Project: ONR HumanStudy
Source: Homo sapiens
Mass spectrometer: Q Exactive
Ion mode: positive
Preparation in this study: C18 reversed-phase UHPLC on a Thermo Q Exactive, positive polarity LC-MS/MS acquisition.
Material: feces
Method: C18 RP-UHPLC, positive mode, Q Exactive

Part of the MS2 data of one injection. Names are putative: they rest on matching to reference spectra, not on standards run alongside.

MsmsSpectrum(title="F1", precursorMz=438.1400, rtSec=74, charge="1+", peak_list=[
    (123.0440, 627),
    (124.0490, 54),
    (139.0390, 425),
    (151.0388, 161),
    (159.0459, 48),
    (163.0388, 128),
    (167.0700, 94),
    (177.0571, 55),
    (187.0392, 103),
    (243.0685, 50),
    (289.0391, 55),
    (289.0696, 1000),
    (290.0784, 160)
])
C20H24NO10+; most likely C20H20O10 as [M+NH4]+. No structure assigned.
Peaks:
  123.0440 C7H7O2+
  139.0390 C7H7O3+
  151.0388 C8H7O3+
  163.0388 C9H7O3+
  167.0700 C9H11O3+
  187.0392 C11H7O3+
  289.0696 C15H13O6+

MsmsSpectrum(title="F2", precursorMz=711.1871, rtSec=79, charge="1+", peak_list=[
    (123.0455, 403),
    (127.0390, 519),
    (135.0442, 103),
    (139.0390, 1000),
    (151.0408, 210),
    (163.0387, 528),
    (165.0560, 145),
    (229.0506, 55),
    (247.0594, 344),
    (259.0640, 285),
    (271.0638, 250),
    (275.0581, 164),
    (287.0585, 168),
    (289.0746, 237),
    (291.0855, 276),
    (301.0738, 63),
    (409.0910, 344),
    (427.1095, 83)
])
C35H35O16+; most likely C35H34O16 as [M+H]+. No structure assigned. Class: Flavonoids.
Peaks:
  127.0390 C6H7O3+
  135.0442 C8H7O2+
  139.0390 C7H7O3+
  163.0387 C9H7O3+
  229.0506 C13H9O4+
  247.0594 C13H11O5+
  259.0640 C7H15O10+
  271.0638 C8H15O10+
  287.0585 C8H15O11+
  289.0746 C8H17O11+
  291.0855 C15H15O6+
  301.0738 C9H17O11+
  409.0910 C22H17O8+
  427.1095 C15H23O14+
Candidates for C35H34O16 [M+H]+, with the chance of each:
  Oc1cc(O)c2c(c1)OC(c1ccc(O)c(O)c1)C(OC1OCC(O)C(O)C1O)C2c1c(O)cc(O)c2c1OC(c1ccc(O)c(O)c1)C(O)C2 (in silico) (0.16)
  Oc1cc(O)c2c(c1)OC(c1ccc(O)c(O)c1)C(O)C2c1c(OC2OCC(O)C(O)C2O)cc(O)c2c1OC(c1ccc(O)c(O)c1)C(O)C2 (0.06)
  something else (0.78)

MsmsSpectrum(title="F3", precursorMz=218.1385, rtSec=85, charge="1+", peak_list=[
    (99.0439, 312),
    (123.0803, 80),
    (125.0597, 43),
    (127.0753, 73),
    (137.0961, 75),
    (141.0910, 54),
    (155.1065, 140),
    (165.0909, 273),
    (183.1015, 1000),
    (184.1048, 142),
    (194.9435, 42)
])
C10H20NO4+; most likely C10H16O4 as [M+NH4]+. No structure assigned.
Peaks:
  99.0439 C5H7O2+
  125.0597 C7H9O2+ (loss of C3H11NO2)
  127.0753 C7H11O2+ (loss of C3H9NO2)
  137.0961 C9H13O+ (loss of CH7NO3)
  141.0910 C8H13O2+ (loss of C2H7NO2)
  155.1065 C9H15O2+ (loss of CH5NO2)
  165.0909 C10H13O2+ (loss of 2 H2O + NH3)
  183.1015 C10H15O3+ (loss of H2O + NH3)
Candidates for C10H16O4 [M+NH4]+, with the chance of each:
  6,9-dioxo-decanoic acid, CC(=O)CCC(=O)CCCCC(=O)O (0.18)
  something else (0.82)

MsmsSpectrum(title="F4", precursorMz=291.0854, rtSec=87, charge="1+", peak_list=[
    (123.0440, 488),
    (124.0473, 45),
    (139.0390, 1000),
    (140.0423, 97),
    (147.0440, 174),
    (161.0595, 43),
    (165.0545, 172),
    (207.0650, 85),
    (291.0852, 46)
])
[M+H]+ of epicatechin (C15H14O6); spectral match. Oc1cc(O)c2c(c1)OC(c1ccc(O)c(O)c1)C(O)C2 The spectrum does not separate it from 3`,4,4`,5,7-Pentahydroxyflavan (Oc1cc(O)c2c(c1)OC(c1ccc(O)c(O)c1)CC2O).
Peaks:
  123.0440 C7H7O2+
  139.0390 C7H7O3+
  147.0440 C9H7O2+
  161.0595 C10H9O2+
  165.0545 C9H9O3+
  207.0650 C11H11O4+ (loss of C4H4O2)
  291.0852 C15H15O6+ (precursor)

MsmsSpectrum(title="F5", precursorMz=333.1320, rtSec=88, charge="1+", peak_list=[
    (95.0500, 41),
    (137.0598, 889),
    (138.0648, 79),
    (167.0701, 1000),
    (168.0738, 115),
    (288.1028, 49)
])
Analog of Epiafzelechin Trimethyl Ether (COc1ccc(C2Oc3cc(OC)cc(OC)c3CC2O)cc1); mass difference +15.9949, +O. Ion C18H21O6+, neutral C18H20O6. The link is tentative.
Peaks:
  95.0500 C6H7O+
  137.0598 C8H9O2+
  167.0701 C9H11O3+

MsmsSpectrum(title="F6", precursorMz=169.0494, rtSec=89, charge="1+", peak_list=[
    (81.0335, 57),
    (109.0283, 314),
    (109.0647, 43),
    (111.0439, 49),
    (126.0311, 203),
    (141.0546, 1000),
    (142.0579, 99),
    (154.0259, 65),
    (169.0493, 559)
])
The ion is C8H9O4+.
Peaks:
  81.0335 C5H5O+ (loss of C3H4O3)
  109.0283 C6H5O2+ (loss of C2H4O2)
  111.0439 C6H7O2+ (loss of C2H2O2)
  141.0546 C7H9O3+ (loss of CO)
  169.0493 C8H9O4+ (precursor)

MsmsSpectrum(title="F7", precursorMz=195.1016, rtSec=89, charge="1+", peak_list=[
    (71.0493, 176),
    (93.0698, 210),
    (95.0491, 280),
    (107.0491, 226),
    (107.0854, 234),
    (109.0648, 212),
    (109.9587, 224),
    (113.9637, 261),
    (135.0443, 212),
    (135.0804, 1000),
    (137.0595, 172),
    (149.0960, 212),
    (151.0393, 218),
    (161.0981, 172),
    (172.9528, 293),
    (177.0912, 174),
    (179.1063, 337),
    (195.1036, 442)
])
The ion is C11H15O3+.
Peaks:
  71.0493 C4H7O+
  93.0698 C7H9+
  95.0491 C6H7O+
  107.0491 C7H7O+ (loss of C4H8O2)
  107.0854 C8H11+ (loss of C3H4O3)
  109.0648 C7H9O+ (loss of C4H6O2)
  135.0443 C8H7O2+ (loss of C3H8O)
  137.0595 C8H9O2+ (loss of C3H6O)
  149.0960 C10H13O+ (loss of CH2O2)
  151.0393 C8H7O3+ (loss of C3H8)
  177.0912 C11H13O2+ (loss of H2O)
  195.1036 C11H15O3+ (precursor)

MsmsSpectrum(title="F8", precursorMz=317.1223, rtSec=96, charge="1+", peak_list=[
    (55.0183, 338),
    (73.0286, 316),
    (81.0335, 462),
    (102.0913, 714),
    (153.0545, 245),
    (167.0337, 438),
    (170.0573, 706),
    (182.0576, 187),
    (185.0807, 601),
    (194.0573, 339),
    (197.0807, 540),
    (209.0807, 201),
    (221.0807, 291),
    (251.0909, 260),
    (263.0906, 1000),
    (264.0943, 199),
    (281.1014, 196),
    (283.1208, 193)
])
The ion is C14H21O8+.
Peaks:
  55.0183 C3H3O+
  73.0286 C3H5O2+
  81.0335 C5H5O+
  153.0545 C8H9O3+
  167.0337 C8H7O4+
  185.0807 C9H13O4+
  197.0807 C10H13O4+
  209.0807 C11H13O4+
  221.0807 C12H13O4+ (loss of C2H8O4)
  251.0909 C13H15O5+ (loss of CH6O3)
  263.0906 C14H15O5+ (loss of 3 H2O)
  281.1014 C14H17O6+ (loss of 2 H2O)

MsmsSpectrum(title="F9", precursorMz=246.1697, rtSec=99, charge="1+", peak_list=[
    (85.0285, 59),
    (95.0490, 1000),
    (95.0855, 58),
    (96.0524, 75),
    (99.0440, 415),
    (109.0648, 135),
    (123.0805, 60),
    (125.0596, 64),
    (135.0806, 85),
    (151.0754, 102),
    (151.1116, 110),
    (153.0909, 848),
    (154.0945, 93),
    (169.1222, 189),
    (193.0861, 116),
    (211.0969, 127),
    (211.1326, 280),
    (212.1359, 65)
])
C12H24NO4+; most likely C12H20O4 as [M+NH4]+. No structure assigned.
Peaks:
  85.0285 C4H5O2+
  95.0490 C6H7O+
  95.0855 C7H11+
  99.0440 C5H7O2+
  109.0648 C7H9O+
  125.0596 C7H9O2+
  151.0754 C9H11O2+ (loss of C3H13NO2)
  151.1116 C10H15O+ (loss of C2H9NO3)
  153.0909 C9H13O2+ (loss of C3H11NO2)
  169.1222 C10H17O2+ (loss of C2H7NO2)
  211.1326 C12H19O3+ (loss of H2O + NH3)
Candidates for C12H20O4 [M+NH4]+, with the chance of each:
  CC(=O)CCC(=O)CCCCCCC(=O)O (in silico) (0.11)
  something else (0.89)

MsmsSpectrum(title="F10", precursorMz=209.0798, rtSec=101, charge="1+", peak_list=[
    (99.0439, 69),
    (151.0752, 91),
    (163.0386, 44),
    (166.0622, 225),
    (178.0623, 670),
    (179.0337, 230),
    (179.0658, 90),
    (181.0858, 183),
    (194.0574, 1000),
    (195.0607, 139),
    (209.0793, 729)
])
The ion is C11H13O4+.
Peaks:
  99.0439 C5H7O2+
  151.0752 C9H11O2+ (loss of C2H2O2)
  163.0386 C9H7O3+ (loss of C2H6O)
  179.0337 C9H7O4+ (loss of C2H6)
  181.0858 C10H13O3+ (loss of CO)
  209.0793 C11H13O4+ (precursor)

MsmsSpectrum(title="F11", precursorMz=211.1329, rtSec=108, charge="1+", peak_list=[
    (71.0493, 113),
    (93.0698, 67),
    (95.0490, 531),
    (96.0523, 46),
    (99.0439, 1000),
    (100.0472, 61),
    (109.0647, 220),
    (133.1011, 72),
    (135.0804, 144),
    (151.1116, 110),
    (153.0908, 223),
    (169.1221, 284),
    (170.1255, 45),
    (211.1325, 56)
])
The ion is C12H19O3+.
Peaks:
  71.0493 C4H7O+
  93.0698 C7H9+
  95.0490 C6H7O+
  99.0439 C5H7O2+
  109.0647 C7H9O+
  133.1011 C10H13+ (loss of C2H6O3)
  151.1116 C10H15O+ (loss of C2H4O2)
  153.0908 C9H13O2+ (loss of C3H6O)
  169.1221 C10H17O2+ (loss of C2H2O)
  211.1325 C12H19O3+ (precursor)

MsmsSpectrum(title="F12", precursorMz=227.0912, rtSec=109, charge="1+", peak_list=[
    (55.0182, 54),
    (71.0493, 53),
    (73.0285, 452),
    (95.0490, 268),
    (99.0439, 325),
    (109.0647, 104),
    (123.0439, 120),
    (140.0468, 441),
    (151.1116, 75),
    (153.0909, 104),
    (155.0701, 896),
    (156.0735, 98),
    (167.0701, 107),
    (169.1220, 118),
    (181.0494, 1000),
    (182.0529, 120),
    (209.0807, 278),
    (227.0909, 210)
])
The ion is C11H15O5+. Class: Organooxygen compounds.
Peaks:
  55.0182 C3H3O+
  71.0493 C4H7O+
  73.0285 C3H5O2+
  95.0490 C6H7O+
  99.0439 C5H7O2+
  109.0647 C7H9O+
  123.0439 C7H7O2+
  153.0909 C9H13O2+ (loss of C2H2O3)
  155.0701 C8H11O3+ (loss of C3H4O2)
  167.0701 C9H11O3+ (loss of C2H4O2)
  181.0494 C9H9O4+ (loss of C2H6O)
  209.0807 C11H13O4+ (loss of H2O)
  227.0909 C11H15O5+ (precursor)

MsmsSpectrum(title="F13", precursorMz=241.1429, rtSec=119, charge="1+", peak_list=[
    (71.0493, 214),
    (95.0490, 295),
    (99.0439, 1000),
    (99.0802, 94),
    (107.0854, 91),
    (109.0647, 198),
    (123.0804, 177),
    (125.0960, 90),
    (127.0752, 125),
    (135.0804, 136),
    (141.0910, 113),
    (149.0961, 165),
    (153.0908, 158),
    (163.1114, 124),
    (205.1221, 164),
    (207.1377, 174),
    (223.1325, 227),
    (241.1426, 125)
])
C13H21O4+; most likely C13H20O4 as [M+H]+. No structure assigned.
Peaks:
  71.0493 C4H7O+
  95.0490 C6H7O+
  99.0439 C5H7O2+
  99.0802 C6H11O+
  107.0854 C8H11+
  109.0647 C7H9O+
  127.0752 C7H11O2+
  141.0910 C8H13O2+
  149.0961 C10H13O+ (loss of C3H8O3)
  153.0908 C9H13O2+ (loss of C4H8O2)
  163.1114 C11H15O+ (loss of C2H6O3)
  205.1221 C13H17O2+ (loss of 2 H2O)
  223.1325 C13H19O3+ (loss of H2O)
  241.1426 C13H21O4+ (precursor)

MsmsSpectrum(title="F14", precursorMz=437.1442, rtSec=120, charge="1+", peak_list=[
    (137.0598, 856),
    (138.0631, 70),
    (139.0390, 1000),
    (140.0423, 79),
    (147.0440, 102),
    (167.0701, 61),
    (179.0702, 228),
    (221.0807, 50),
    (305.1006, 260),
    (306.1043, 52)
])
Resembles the [M+H]+ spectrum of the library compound (OCC1OC(Oc2cc(O)c3c(c2)OC(c2ccc(O)c(O)c2)C(O)C3)C(O)C1O, m/z 423.1286); the precursor differs by +CH2. Likely C21H24O10, observed as [M+H]+. Most simply one more CH2 (methylated form or homolog), position undetermined.
Peaks:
  137.0598 C8H9O2+
  139.0390 C7H7O3+
  147.0440 C9H7O2+
  167.0701 C9H11O3+
  179.0702 C10H11O3+
  221.0807 C12H13O4+
  305.1006 C16H17O6+

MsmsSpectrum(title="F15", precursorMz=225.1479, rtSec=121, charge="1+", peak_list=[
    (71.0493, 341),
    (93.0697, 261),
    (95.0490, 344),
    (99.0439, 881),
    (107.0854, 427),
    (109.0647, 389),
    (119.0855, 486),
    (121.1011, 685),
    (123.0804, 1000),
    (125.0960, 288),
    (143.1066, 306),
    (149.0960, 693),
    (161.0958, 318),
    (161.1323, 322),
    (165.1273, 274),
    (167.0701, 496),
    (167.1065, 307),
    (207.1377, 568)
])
The ion is C13H21O3+.
Peaks:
  71.0493 C4H7O+
  93.0697 C7H9+
  95.0490 C6H7O+
  99.0439 C5H7O2+
  107.0854 C8H11+
  109.0647 C7H9O+
  119.0855 C9H11+
  121.1011 C9H13+
  143.1066 C8H15O2+ (loss of C5H6O)
  149.0960 C10H13O+ (loss of C3H8O2)
  161.0958 C11H13O+ (loss of C2H8O2)
  161.1323 C12H17+ (loss of CH2O2 + H2O)
  165.1273 C11H17O+ (loss of C2H4O2)
  167.0701 C9H11O3+ (loss of C4H10)
  167.1065 C10H15O2+ (loss of C3H6O)
  207.1377 C13H19O2+ (loss of H2O)

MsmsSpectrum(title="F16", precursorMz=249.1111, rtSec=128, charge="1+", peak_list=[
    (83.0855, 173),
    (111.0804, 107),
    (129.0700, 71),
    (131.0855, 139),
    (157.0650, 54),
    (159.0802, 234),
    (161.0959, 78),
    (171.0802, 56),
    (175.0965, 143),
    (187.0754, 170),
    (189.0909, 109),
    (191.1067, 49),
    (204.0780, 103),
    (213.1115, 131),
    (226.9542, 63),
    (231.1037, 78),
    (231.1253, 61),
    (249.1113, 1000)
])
The ion is C14H17O4+.
Peaks:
  83.0855 C6H11+
  111.0804 C7H11O+
  129.0700 C10H9+
  131.0855 C10H11+
  157.0650 C11H9O+ (loss of C3H8O3)
  159.0802 C11H11O+ (loss of C3H6O3)
  161.0959 C11H13O+ (loss of C3H4O3)
  171.0802 C12H11O+ (loss of C2H6O3)
  187.0754 C12H11O2+ (loss of C2H6O2)
  189.0909 C12H13O2+ (loss of C2H4O2)
  191.1067 C12H15O2+ (loss of C2H2O2)
  249.1113 C14H17O4+ (precursor)

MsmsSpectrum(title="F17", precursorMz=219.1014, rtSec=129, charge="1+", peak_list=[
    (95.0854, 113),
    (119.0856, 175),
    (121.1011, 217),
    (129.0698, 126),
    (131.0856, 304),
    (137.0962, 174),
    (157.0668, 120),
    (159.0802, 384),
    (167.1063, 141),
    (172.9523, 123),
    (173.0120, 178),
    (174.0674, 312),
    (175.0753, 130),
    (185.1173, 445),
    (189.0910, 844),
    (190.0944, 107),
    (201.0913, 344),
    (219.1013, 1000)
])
The ion is C13H15O3+.
Peaks:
  95.0854 C7H11+
  119.0856 C9H11+
  121.1011 C9H13+ (loss of C4H2O3)
  129.0698 C10H9+ (loss of C3H6O3)
  131.0856 C10H11+ (loss of C3H4O3)
  137.0962 C9H13O+ (loss of C4H2O2)
  159.0802 C11H11O+ (loss of C2H4O2)
  175.0753 C11H11O2+ (loss of C2H4O)
  189.0910 C12H13O2+ (loss of CH2O)
  201.0913 C13H13O2+ (loss of H2O)
  219.1013 C13H15O3+ (precursor)
Candidates, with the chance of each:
  CC(=O)c1ccc2c(c1)C=CC(C)(CO)O2 as [M+H]+ (0.08)
  CC(=O)c1ccc2c(c1)C(O)C(C(C)(C)O)O2 as [M+H-H2O]+ (0.06)
  something else (0.86)

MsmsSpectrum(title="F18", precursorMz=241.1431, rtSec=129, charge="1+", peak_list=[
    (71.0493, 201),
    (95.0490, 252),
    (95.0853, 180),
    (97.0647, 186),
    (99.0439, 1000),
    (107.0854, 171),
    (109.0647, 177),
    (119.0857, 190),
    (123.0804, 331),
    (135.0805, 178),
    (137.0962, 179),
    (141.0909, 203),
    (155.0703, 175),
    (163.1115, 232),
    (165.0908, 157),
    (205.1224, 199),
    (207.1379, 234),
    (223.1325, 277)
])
C13H21O4+; most likely C13H20O4 as [M+H]+. No structure assigned.
Peaks:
  71.0493 C4H7O+
  95.0490 C6H7O+
  95.0853 C7H11+
  97.0647 C6H9O+
  99.0439 C5H7O2+
  107.0854 C8H11+
  109.0647 C7H9O+
  119.0857 C9H11+
  137.0962 C9H13O+
  141.0909 C8H13O2+
  155.0703 C8H11O3+ (loss of C5H10O)
  163.1115 C11H15O+ (loss of C2H6O3)
  165.0908 C10H13O2+ (loss of C3H8O2)
  205.1224 C13H17O2+ (loss of 2 H2O)
  223.1325 C13H19O3+ (loss of H2O)

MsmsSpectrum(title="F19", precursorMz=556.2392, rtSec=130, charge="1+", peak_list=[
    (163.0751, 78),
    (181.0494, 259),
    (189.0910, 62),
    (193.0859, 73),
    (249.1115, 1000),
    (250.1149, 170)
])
C26H38NO12+; most likely C26H34O12 as [M+NH4]+. No structure assigned.
Peaks:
  163.0751 C10H11O2+
  181.0494 C9H9O4+
  189.0910 C12H13O2+
  193.0859 C11H13O3+
  249.1115 C14H17O4+

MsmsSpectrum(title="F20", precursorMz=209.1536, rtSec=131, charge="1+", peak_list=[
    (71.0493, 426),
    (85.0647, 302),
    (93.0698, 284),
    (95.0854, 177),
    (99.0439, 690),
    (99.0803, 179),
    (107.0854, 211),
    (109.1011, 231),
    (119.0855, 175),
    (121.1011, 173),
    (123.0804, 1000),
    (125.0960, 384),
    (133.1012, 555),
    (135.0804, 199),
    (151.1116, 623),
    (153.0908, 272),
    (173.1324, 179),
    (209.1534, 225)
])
The ion is C13H21O2+.
Peaks:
  71.0493 C4H7O+
  85.0647 C5H9O+
  93.0698 C7H9+
  95.0854 C7H11+
  99.0439 C5H7O2+
  99.0803 C6H11O+
  107.0854 C8H11+
  109.1011 C8H13+
  119.0855 C9H11+ (loss of C4H10O2)
  121.1011 C9H13+ (loss of C4H8O2)
  133.1012 C10H13+ (loss of C3H8O2)
  151.1116 C10H15O+ (loss of C3H6O)
  153.0908 C9H13O2+ (loss of C4H8)
  173.1324 C13H17+ (loss of 2 H2O)
  209.1534 C13H21O2+ (precursor)

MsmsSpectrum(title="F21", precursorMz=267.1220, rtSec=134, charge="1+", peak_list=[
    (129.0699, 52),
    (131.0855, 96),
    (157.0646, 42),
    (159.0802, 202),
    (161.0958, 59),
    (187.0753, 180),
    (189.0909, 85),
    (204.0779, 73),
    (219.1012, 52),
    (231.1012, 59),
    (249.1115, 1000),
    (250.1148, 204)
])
C14H19O5+; most likely C14H18O5 as [M+H]+. No structure assigned.
Peaks:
  129.0699 C10H9+
  131.0855 C10H11+
  157.0646 C11H9O+
  159.0802 C11H11O+
  161.0958 C11H13O+
  187.0753 C12H11O2+ (loss of C2H8O3)
  189.0909 C12H13O2+ (loss of C2H6O3)
  219.1012 C13H15O3+ (loss of CH4O2)
  231.1012 C14H15O3+ (loss of 2 H2O)
  249.1115 C14H17O4+ (loss of H2O)

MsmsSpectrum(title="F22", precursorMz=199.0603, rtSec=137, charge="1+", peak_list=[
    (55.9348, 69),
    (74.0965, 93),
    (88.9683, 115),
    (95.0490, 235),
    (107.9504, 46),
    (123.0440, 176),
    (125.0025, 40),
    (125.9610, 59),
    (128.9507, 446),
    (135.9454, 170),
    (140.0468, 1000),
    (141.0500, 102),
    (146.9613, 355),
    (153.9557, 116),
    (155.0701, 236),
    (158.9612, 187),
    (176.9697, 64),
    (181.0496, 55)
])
C9H11O5+; most likely C9H10O5 as [M+H]+. No structure assigned. Class: Benzene and substituted derivatives.
Peaks:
  95.0490 C6H7O+
  123.0440 C7H7O2+ (loss of C2H4O3)
  155.0701 C8H11O3+ (loss of CO2)
  181.0496 C9H9O4+ (loss of H2O)
Candidates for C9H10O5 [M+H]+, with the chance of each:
  Syringic acid, COc1cc(C(=O)O)cc(OC)c1O (0.30)
  3-Hydroxy-4,5-dimethoxybenzoic acid, COc1cc(C(=O)O)cc(O)c1OC (0.19)
  something else (0.51)

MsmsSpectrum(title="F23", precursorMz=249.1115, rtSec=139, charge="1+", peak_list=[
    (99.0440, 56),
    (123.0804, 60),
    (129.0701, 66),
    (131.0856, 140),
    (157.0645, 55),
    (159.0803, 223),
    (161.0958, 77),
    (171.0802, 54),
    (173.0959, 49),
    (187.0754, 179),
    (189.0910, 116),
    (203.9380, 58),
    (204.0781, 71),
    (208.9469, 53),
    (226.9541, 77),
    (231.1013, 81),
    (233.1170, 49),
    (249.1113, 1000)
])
The ion is C14H17O4+. May be an in-source fragment.
Peaks:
  99.0440 C5H7O2+
  129.0701 C10H9+
  131.0856 C10H11+
  157.0645 C11H9O+ (loss of C3H8O3)
  159.0803 C11H11O+ (loss of C3H6O3)
  161.0958 C11H13O+ (loss of C3H4O3)
  171.0802 C12H11O+ (loss of C2H6O3)
  173.0959 C12H13O+ (loss of C2H4O3)
  187.0754 C12H11O2+ (loss of C2H6O2)
  189.0910 C12H13O2+ (loss of C2H4O2)
  231.1013 C14H15O3+ (loss of H2O)
  249.1113 C14H17O4+ (precursor)

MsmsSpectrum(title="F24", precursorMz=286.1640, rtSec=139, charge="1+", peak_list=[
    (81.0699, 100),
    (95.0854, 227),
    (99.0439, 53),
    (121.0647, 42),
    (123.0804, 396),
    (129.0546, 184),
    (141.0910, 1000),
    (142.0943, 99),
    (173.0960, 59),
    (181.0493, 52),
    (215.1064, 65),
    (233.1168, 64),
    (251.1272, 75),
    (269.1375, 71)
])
C14H24NO5+; most likely C14H20O5 as [M+NH4]+. No structure assigned.
Peaks:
  81.0699 C6H9+
  95.0854 C7H11+
  99.0439 C5H7O2+
  121.0647 C8H9O+
  129.0546 C6H9O3+
  141.0910 C8H13O2+
  173.0960 C12H13O+
  215.1064 C14H15O2+ (loss of H9NO3)
  233.1168 C14H17O3+ (loss of 2 H2O + NH3)
  251.1272 C14H19O4+ (loss of H2O + NH3)
  269.1375 C14H21O5+ (loss of NH3)
Candidates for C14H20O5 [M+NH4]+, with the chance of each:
  CC1(C2CCC(C3(C)CCC(=O)O3)O2)CCC(=O)O1 (0.10)
  something else (0.90)

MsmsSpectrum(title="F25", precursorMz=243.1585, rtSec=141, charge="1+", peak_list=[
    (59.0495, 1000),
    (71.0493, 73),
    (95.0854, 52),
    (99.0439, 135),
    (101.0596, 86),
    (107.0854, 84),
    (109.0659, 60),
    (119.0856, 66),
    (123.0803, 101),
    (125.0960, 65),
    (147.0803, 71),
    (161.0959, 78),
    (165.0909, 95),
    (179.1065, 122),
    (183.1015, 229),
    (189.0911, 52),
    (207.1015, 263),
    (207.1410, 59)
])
The ion is C13H23O4+.
Peaks:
  59.0495 C3H7O+
  71.0493 C4H7O+
  95.0854 C7H11+
  99.0439 C5H7O2+
  101.0596 C5H9O2+
  107.0854 C8H11+
  109.0659 C7H9O+
  119.0856 C9H11+
  147.0803 C10H11O+ (loss of C3H12O3)
  161.0959 C11H13O+ (loss of C2H10O3)
  165.0909 C10H13O2+ (loss of C3H10O2)
  179.1065 C11H15O2+ (loss of C2H8O2)
  183.1015 C10H15O3+ (loss of C3H8O)

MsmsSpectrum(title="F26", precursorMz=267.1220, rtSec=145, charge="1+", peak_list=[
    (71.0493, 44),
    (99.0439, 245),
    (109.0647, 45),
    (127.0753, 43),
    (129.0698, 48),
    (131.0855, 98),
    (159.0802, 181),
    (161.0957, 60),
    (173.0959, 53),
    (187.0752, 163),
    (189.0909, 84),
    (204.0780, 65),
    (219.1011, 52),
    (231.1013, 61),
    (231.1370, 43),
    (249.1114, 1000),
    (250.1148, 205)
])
The ion is C14H19O5+.
Peaks:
  71.0493 C4H7O+
  99.0439 C5H7O2+
  109.0647 C7H9O+
  127.0753 C7H11O2+
  129.0698 C10H9+
  131.0855 C10H11+
  159.0802 C11H11O+
  161.0957 C11H13O+
  173.0959 C12H13O+ (loss of C2H6O4)
  187.0752 C12H11O2+ (loss of C2H8O3)
  189.0909 C12H13O2+ (loss of C2H6O3)
  219.1011 C13H15O3+ (loss of CH4O2)
  231.1013 C14H15O3+ (loss of 2 H2O)
  249.1114 C14H17O4+ (loss of H2O)

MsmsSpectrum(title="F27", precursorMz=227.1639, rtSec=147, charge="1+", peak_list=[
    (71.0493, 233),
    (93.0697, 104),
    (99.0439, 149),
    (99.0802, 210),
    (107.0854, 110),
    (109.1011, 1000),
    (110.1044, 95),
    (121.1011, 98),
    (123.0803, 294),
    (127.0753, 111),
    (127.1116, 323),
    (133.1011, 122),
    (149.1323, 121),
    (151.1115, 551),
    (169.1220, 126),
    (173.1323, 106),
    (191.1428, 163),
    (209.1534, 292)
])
The ion is C13H23O3+.
Peaks:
  71.0493 C4H7O+
  93.0697 C7H9+
  99.0439 C5H7O2+
  99.0802 C6H11O+
  107.0854 C8H11+
  109.1011 C8H13+
  121.1011 C9H13+
  127.0753 C7H11O2+
  127.1116 C8H15O+
  133.1011 C10H13+ (loss of C3H10O3)
  149.1323 C11H17+ (loss of C2H6O3)
  151.1115 C10H15O+ (loss of C3H8O2)
  169.1220 C10H17O2+ (loss of C3H6O)
  173.1323 C13H17+ (loss of 3 H2O)
  191.1428 C13H19O+ (loss of 2 H2O)
  209.1534 C13H21O2+ (loss of H2O)

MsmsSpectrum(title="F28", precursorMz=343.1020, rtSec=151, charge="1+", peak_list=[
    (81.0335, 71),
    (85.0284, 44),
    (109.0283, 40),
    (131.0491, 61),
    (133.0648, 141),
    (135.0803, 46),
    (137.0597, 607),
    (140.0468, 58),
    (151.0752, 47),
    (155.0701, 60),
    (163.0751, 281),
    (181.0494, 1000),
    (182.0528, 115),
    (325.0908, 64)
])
The ion is C15H19O9+.
Peaks:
  81.0335 C5H5O+
  85.0284 C4H5O2+
  109.0283 C6H5O2+
  131.0491 C9H7O+
  133.0648 C9H9O+
  137.0597 C8H9O2+
  151.0752 C9H11O2+
  155.0701 C8H11O3+
  163.0751 C10H11O2+
  181.0494 C9H9O4+
  325.0908 C15H17O8+ (loss of H2O)

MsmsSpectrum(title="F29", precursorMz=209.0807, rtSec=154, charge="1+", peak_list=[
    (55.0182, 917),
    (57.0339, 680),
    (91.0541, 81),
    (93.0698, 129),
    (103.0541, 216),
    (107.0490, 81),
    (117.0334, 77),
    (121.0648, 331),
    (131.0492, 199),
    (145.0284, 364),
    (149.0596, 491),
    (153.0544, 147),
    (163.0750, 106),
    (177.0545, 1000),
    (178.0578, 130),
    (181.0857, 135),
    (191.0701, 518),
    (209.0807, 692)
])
Formula C11H12O4, ion [M+H]+. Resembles Sinapaldehyde (COc1cc(C=CC=O)cc(OC)c1O) but not peak for peak; possibly an isomer.
Peaks:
  55.0182 C3H3O+
  91.0541 C7H7+
  93.0698 C7H9+
  103.0541 C8H7+
  107.0490 C7H7O+
  117.0334 C8H5O+ (loss of C3H8O3)
  121.0648 C8H9O+ (loss of C3H4O3)
  131.0492 C9H7O+ (loss of C2H6O3)
  145.0284 C9H5O2+ (loss of C2H8O2)
  149.0596 C9H9O2+ (loss of C2H4O2)
  153.0544 C8H9O3+ (loss of C3H4O)
  177.0545 C10H9O3+ (loss of CH4O)
  191.0701 C11H11O3+ (loss of H2O)
  209.0807 C11H13O4+ (precursor)
